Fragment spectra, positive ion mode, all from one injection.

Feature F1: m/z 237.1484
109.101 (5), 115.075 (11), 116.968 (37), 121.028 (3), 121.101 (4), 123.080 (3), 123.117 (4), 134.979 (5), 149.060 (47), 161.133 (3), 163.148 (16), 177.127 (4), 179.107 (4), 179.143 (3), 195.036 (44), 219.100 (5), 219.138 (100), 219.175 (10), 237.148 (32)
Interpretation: Ion C14H21O3+, likely [M+H]+ of C14H20O3; structure open. Class: Organooxygen compounds. Confidence 0.98. RT 6.5 min.
Annotated peaks: 109.101 C8H13+; 115.075 C6H11O2+; 149.060 C9H9O2+ (C5H12O lost); 163.148 C12H19+ (C2H2O3 lost); 179.107 C11H15O2+ (C3H6O lost); 219.138 C14H19O2+ (H2O lost); 237.148 C14H21O3+ precursor

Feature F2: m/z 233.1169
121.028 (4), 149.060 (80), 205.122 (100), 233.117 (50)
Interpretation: Composition C14H17O3+; not identified further. Confidence 1.00. RT 4.1 min.
Annotated peaks: 149.060 C9H9O2+ (C5H8O lost); 205.122 C13H17O2+ (CO lost); 233.117 C14H17O3+ precursor

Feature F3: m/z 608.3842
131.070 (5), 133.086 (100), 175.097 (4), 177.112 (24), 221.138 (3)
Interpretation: C26H54O14, seen as [M+NH4]+; assigned to HO-PEG13-OH, OCCOCCOCCOCCOCCOCCOCCOCCOCCOCCOCCOCCOCCO. Class: Organooxygen compounds. Confidence 0.93. RT 3.9 min.
Ranked candidates for C26H54O14 [M+NH4]+: HO-PEG13-OH, OCCOCCOCCOCCOCCOCCOCCOCCOCCOCCOCCOCCOCCO: 0.93; none of these: 0.07
Annotated peaks: 131.070 C6H11O3+; 133.086 C6H13O3+; 177.112 C8H17O4+

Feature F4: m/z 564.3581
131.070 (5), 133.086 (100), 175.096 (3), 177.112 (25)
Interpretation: C24H50O13, seen as [M+NH4]+; assigned to dodecaethylene glycol, OCCOCCOCCOCCOCCOCCOCCOCCOCCOCCOCCOCCO. Class: Organooxygen compounds. Confidence 0.92. RT 3.8 min.
Ranked candidates for C24H50O13 [M+NH4]+: dodecaethylene glycol, OCCOCCOCCOCCOCCOCCOCCOCCOCCOCCOCCOCCO: 0.92; none of these: 0.08
Annotated peaks: 131.070 C6H11O3+; 133.086 C6H13O3+; 177.112 C8H17O4+

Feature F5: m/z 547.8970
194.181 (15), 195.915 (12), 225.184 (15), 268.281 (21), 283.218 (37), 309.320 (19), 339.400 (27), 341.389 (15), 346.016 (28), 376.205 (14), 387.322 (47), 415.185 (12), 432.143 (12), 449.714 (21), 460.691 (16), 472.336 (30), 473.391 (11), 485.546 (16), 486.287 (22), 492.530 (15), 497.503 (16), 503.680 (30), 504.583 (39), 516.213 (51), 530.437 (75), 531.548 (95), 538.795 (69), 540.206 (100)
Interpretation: Not annotated. RT 3.5 min.

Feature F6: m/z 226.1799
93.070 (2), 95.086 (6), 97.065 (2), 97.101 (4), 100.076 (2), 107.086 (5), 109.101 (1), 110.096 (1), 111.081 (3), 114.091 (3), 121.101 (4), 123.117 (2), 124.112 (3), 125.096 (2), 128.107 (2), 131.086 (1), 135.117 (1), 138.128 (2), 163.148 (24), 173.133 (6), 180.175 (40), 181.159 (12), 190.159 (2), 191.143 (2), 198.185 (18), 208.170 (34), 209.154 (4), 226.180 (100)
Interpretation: Composition C13H24NO2+; not identified further. Confidence 1.00. RT 3.9 min.
Annotated peaks: 93.070 C7H9+; 95.086 C7H11+; 97.065 C6H9O+; 97.101 C7H13+; 100.076 C5H10NO+; 107.086 C8H11+; 111.081 C7H11O+; 114.091 C6H12NO+; 121.101 C9H13+; 123.117 C9H15+; 124.112 C8H14N+; 125.096 C8H13O+; 128.107 C7H14NO+ (C6H10O lost); 138.128 C9H16N+ (C4H8O2 lost); 163.148 C12H19+ (CH5NO2 lost); 173.133 C13H17+ (2 H2O + NH3 lost); 180.175 C12H22N+ (CH2O2 lost); 181.159 C12H21O+ (CH3NO lost); 190.159 C13H20N+ (2 H2O lost); 191.143 C13H19O+ (H2O + NH3 lost); 198.185 C12H24NO+ (CO lost); 208.170 C13H22NO+ (H2O lost); 209.154 C13H21O2+ (NH3 lost); 226.180 C13H24NO2+ precursor

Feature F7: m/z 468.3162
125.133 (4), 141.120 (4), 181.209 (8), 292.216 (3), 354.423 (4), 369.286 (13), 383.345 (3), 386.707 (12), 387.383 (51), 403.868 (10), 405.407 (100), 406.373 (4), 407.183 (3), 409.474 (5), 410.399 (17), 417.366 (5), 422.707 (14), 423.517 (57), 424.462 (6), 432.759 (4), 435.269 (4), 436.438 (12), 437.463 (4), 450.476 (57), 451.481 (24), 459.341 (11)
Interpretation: Unassigned. RT 4.7 min.

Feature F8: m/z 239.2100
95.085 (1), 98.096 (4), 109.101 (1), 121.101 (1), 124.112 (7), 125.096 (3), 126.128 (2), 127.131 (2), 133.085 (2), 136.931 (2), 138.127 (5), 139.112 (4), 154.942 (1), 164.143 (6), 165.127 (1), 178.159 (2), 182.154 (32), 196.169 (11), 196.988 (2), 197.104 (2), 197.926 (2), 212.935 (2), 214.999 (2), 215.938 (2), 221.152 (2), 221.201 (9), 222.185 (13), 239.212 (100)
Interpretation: Composition C14H27N2O+; not identified further. Confidence 0.95. RT 2.0 min.
Annotated peaks: 95.085 C7H11+; 98.096 C6H12N+; 109.101 C8H13+; 121.101 C9H13+; 124.112 C8H14N+; 125.096 C8H13O+; 126.128 C8H16N+; 138.127 C9H16N+; 139.112 C9H15O+; 164.143 C11H18N+ (C3H9NO lost); 165.127 C11H17O+ (C3H10N2 lost); 178.159 C12H20N+ (C2H7NO lost); 182.154 C11H20NO+ (C3H7N lost); 196.169 C12H22NO+ (C2H5N lost); 221.201 C14H25N2+ (H2O lost); 222.185 C14H24NO+ (NH3 lost); 239.212 C14H27N2O+ precursor

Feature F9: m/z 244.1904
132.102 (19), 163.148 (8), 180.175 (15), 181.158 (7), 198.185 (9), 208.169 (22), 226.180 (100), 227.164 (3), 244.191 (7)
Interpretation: Ion C13H26NO3+, likely [M+H]+ of C13H25NO3; structure open. Confidence 0.96. RT 4.0 min.
Ranked candidates for C13H25NO3 [M+H]+: 13-amino-13-oxotridecanoic acid, NC(=O)CCCCCCCCCCCC(=O)O (in silico): 0.08; N-Undecanoylglycine, CCCCCCCCCCC(=O)NCC(=O)O: 0.05; NCCCC(=O)CCCCCCCCC(=O)O (in silico): 0.04; none of these: 0.83
Annotated peaks: 132.102 C6H14NO2+; 163.148 C12H19+ (CH7NO3 lost); 180.175 C12H22N+ (CH2O2 + H2O lost); 181.158 C12H21O+ (CH5NO2 lost); 198.185 C12H24NO+ (CH2O2 lost); 208.169 C13H22NO+ (2 H2O lost); 226.180 C13H24NO2+ (H2O lost); 244.191 C13H26NO3+ precursor

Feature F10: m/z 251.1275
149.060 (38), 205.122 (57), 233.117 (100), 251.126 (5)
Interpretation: Ion C14H19O4+, likely [M+H]+ of C14H18O4; structure open. Class: Organooxygen compounds. Confidence 1.00. RT 4.0 min.
Ranked candidates for C14H18O4 [M+H]+: 5-(4-ethoxyphenyl)-3-methyl-5-oxopentanoic acid, CCOc1ccc(C(=O)CC(C)CC(=O)O)cc1: 0.22; 6-(4-ethoxyphenyl)-6-oxohexanoic acid, CCOc1ccc(C(=O)CCCCC(=O)O)cc1: 0.17; none of these: 0.61
Annotated peaks: 149.060 C9H9O2+; 205.122 C13H17O2+ (CH2O2 lost); 233.117 C14H17O3+ (H2O lost); 251.126 C14H19O4+ precursor

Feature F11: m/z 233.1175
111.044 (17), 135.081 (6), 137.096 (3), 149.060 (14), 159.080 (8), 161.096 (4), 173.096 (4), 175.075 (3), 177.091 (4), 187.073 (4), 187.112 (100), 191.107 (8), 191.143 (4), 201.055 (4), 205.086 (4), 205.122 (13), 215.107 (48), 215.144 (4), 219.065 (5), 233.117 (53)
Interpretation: Composition C14H17O3+; not identified further. Confidence 0.99. RT 5.8 min.
Annotated peaks: 111.044 C6H7O2+; 135.081 C9H11O+ (C5H6O2 lost); 149.060 C9H9O2+ (C5H8O lost); 159.080 C11H11O+ (C3H6O2 lost); 161.096 C11H13O+ (C3H4O2 lost); 187.112 C13H15O+ (CH2O2 lost); 191.107 C12H15O2+ (C2H2O lost); 205.086 C12H13O3+ (C2H4 lost); 205.122 C13H17O2+ (CO lost); 215.107 C14H15O2+ (H2O lost); 233.117 C14H17O3+ precursor

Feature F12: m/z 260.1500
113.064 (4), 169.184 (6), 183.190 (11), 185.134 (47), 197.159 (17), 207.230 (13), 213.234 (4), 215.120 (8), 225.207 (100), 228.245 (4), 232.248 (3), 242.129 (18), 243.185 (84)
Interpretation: No confident match or formula. RT 4.9 min.

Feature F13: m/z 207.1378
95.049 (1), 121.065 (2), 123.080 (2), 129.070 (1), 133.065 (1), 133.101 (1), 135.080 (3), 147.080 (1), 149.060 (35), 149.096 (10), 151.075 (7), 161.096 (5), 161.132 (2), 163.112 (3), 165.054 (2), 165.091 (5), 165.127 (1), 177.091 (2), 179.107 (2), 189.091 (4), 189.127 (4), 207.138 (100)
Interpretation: Composition C13H19O2+; not identified further. Confidence 1.00. RT 5.9 min.
Annotated peaks: 121.065 C8H9O+ (C5H10O lost); 123.080 C8H11O+ (C5H8O lost); 135.080 C9H11O+ (C4H8O lost); 149.060 C9H9O2+ (C4H10 lost); 149.096 C10H13O+ (C3H6O lost); 151.075 C9H11O2+ (C4H8 lost); 161.096 C11H13O+ (C2H6O lost); 161.132 C12H17+ (CH2O2 lost); 163.112 C11H15O+ (C2H4O lost); 165.091 C10H13O2+ (C3H6 lost); 177.091 C11H13O2+ (C2H6 lost); 179.107 C11H15O2+ (C2H4 lost); 189.127 C13H17O+ (H2O lost); 207.138 C13H19O2+ precursor

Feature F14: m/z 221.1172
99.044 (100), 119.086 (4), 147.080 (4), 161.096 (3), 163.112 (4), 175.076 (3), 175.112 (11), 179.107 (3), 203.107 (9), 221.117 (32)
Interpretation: Composition C13H17O3+; not identified further. Confidence 1.00. RT 6.2 min.
Annotated peaks: 99.044 C5H7O2+; 147.080 C10H11O+ (C3H6O2 lost); 163.112 C11H15O+ (C2H2O2 lost); 175.112 C12H15O+ (CH2O2 lost); 203.107 C13H15O2+ (H2O lost); 221.117 C13H17O3+ precursor

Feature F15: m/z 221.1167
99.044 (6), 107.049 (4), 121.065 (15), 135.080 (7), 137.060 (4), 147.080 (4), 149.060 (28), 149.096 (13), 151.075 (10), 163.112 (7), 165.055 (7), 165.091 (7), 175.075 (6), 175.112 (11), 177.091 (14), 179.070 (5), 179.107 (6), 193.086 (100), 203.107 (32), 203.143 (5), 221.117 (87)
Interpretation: Composition C13H17O3+; not identified further. Confidence 1.00. RT 7.2 min.
Annotated peaks: 99.044 C5H7O2+; 121.065 C8H9O+; 135.080 C9H11O+ (C4H6O2 lost); 147.080 C10H11O+ (C3H6O2 lost); 149.060 C9H9O2+ (C4H8O lost); 149.096 C10H13O+ (C3H4O2 lost); 151.075 C9H11O2+ (C4H6O lost); 163.112 C11H15O+ (C2H2O2 lost); 165.055 C9H9O3+ (C4H8 lost); 165.091 C10H13O2+ (C3H4O lost); 175.075 C11H11O2+ (C2H6O lost); 175.112 C12H15O+ (CH2O2 lost); 177.091 C11H13O2+ (C2H4O lost); 179.070 C10H11O3+ (C3H6 lost); 179.107 C11H15O2+ (C2H2O lost); 193.086 C11H13O3+ (C2H4 lost); 203.107 C13H15O2+ (H2O lost); 221.117 C13H17O3+ precursor

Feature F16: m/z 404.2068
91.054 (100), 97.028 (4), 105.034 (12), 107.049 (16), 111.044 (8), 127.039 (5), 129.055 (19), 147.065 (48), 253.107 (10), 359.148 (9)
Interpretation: Composition C22H30NO6+; not identified further. Confidence 0.94. RT 5.9 min.
Annotated peaks: 91.054 C7H7+; 105.034 C7H5O+; 107.049 C7H7O+; 111.044 C6H7O2+; 127.039 C6H7O3+; 129.055 C6H9O3+; 147.065 C6H11O4+; 253.107 C13H17O5+; 359.148 C20H23O6+ (C2H7N lost)

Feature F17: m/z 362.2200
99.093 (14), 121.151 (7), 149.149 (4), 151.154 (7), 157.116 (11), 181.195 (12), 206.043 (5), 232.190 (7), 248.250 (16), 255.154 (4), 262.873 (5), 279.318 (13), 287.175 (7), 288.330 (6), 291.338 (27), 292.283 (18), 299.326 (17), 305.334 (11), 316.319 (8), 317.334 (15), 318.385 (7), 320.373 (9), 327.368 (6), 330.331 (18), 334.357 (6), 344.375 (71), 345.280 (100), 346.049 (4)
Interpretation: Unknown. RT 7.1 min.

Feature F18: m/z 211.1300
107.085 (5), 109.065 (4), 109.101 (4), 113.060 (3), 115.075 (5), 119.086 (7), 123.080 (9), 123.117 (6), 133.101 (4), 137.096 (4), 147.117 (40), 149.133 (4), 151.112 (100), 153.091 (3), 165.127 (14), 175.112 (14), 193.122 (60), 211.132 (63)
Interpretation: Composition C12H19O3+; not identified further. Confidence 0.92. RT 4.4 min.
Annotated peaks: 107.085 C8H11+; 109.101 C8H13+; 115.075 C6H11O2+ (C6H8O lost); 119.086 C9H11+ (C3H8O3 lost); 123.080 C8H11O+ (C4H8O2 lost); 123.117 C9H15+ (C3H4O3 lost); 147.117 C11H15+ (CH2O2 + H2O lost); 151.112 C10H15O+ (C2H4O2 lost); 165.127 C11H17O+ (CH2O2 lost); 175.112 C12H15O+ (2 H2O lost); 193.122 C12H17O2+ (H2O lost); 211.132 C12H19O3+ precursor

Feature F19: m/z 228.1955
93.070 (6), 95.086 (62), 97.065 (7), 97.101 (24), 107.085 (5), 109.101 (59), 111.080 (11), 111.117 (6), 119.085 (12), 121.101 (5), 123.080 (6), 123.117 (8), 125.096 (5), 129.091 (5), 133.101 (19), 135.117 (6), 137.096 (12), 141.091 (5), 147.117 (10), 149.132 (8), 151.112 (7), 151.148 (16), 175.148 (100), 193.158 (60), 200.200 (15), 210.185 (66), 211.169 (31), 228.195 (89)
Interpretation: Composition C13H26NO2+; not identified further. Class: Fatty Acyls. Confidence 1.00. RT 7.2 min.
Annotated peaks: 93.070 C7H9+; 95.086 C7H11+; 97.065 C6H9O+; 97.101 C7H13+; 107.085 C8H11+; 109.101 C8H13+; 111.080 C7H11O+; 111.117 C8H15+; 119.085 C9H11+; 121.101 C9H13+; 123.080 C8H11O+; 123.117 C9H15+; 125.096 C8H13O+; 129.091 C7H13O2+ (C6H13N lost); 133.101 C10H13+ (C3H13NO2 lost); 135.117 C10H15+ (C3H11NO2 lost); 141.091 C8H13O2+ (C5H13N lost); 147.117 C11H15+ (C2H11NO2 lost); 149.132 C11H17+ (C2H9NO2 lost); 151.112 C10H15O+ (C3H11NO lost); 151.148 C11H19+ (C2H7NO2 lost); 175.148 C13H19+ (2 H2O + NH3 lost); 193.158 C13H21O+ (H2O + NH3 lost); 200.200 C12H26NO+ (CO lost); 210.185 C13H24NO+ (H2O lost); 211.169 C13H23O2+ (NH3 lost); 228.195 C13H26NO2+ precursor

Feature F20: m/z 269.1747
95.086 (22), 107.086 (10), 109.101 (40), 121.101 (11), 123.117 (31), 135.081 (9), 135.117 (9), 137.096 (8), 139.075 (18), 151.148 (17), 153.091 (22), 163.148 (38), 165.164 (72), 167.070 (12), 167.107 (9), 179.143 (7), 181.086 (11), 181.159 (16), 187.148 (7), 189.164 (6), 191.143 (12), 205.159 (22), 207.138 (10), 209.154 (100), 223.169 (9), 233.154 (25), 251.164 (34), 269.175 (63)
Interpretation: Composition C15H25O4+; not identified further. Confidence 0.99. RT 2.7 min.
Annotated peaks: 95.086 C7H11+; 107.086 C8H11+; 109.101 C8H13+; 121.101 C9H13+; 123.117 C9H15+; 135.081 C9H11O+; 135.117 C10H15+; 137.096 C9H13O+; 139.075 C8H11O2+; 151.148 C11H19+; 153.091 C9H13O2+; 163.148 C12H19+; 165.164 C12H21+; 167.070 C9H11O3+; 167.107 C10H15O2+; 179.143 C12H19O+ (C3H6O3 lost); 181.086 C10H13O3+ (C5H12O lost); 181.159 C12H21O+ (C3H4O3 lost); 187.148 C14H19+ (CH6O4 lost); 189.164 C14H21+ (CH4O4 lost); 191.143 C13H19O+ (C2H6O3 lost); 205.159 C14H21O+ (CH2O2 + H2O lost); 207.138 C13H19O2+ (C2H6O2 lost); 209.154 C13H21O2+ (C2H4O2 lost); 223.169 C14H23O2+ (CH2O2 lost); 233.154 C15H21O2+ (2 H2O lost); 251.164 C15H23O3+ (H2O lost); 269.175 C15H25O4+ precursor

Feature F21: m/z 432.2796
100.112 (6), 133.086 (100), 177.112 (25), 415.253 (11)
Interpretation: C18H38O10, seen as [M+NH4]+; assigned to Nonaethylene glycol, OCCOCCOCCOCCOCCOCCOCCOCCOCCO. Class: Organooxygen compounds. Confidence 0.92. RT 3.9 min.
Ranked candidates for C18H38O10 [M+NH4]+: Nonaethylene glycol, OCCOCCOCCOCCOCCOCCOCCOCCOCCO: 0.92; none of these: 0.08
Annotated peaks: 133.086 C6H13O3+; 177.112 C8H17O4+; 415.253 C18H39O10+ (NH3 lost)

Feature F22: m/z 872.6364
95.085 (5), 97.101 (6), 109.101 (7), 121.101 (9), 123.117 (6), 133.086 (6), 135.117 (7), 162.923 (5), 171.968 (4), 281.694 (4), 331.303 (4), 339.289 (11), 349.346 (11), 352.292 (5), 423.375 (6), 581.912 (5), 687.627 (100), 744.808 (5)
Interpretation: [M+H]+ of PS 42:2, C48H90NO10P (rule-based lipid annotation). Only the total of carbons and double bonds is known. RT 3.1 min.
Annotated peaks: 95.085 C7H11+; 97.101 C7H13+; 109.101 C8H13+; 121.101 C9H13+; 123.117 C9H15+; 135.117 C10H15+; 339.289 C21H39O3+; 349.346 C24H45O+; 687.627 C45H83O4+

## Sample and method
Sample origin: Homo sapiens
Instrument: LTQ Orbitrap Velos
Study design: Lipidomics of primary human airway epithelial cells infected with icMERS-CoV or mock-infected, sampled over a 0-48 h time course. The study asks how the host lipid profile changes during coronavirus infection.
Preparation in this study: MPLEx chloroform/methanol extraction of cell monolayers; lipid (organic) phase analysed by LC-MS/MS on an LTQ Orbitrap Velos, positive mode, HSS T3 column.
Material: primary human airway epithelial cells
Treatment: icMERS-CoV infection
Time: 12 h
Method: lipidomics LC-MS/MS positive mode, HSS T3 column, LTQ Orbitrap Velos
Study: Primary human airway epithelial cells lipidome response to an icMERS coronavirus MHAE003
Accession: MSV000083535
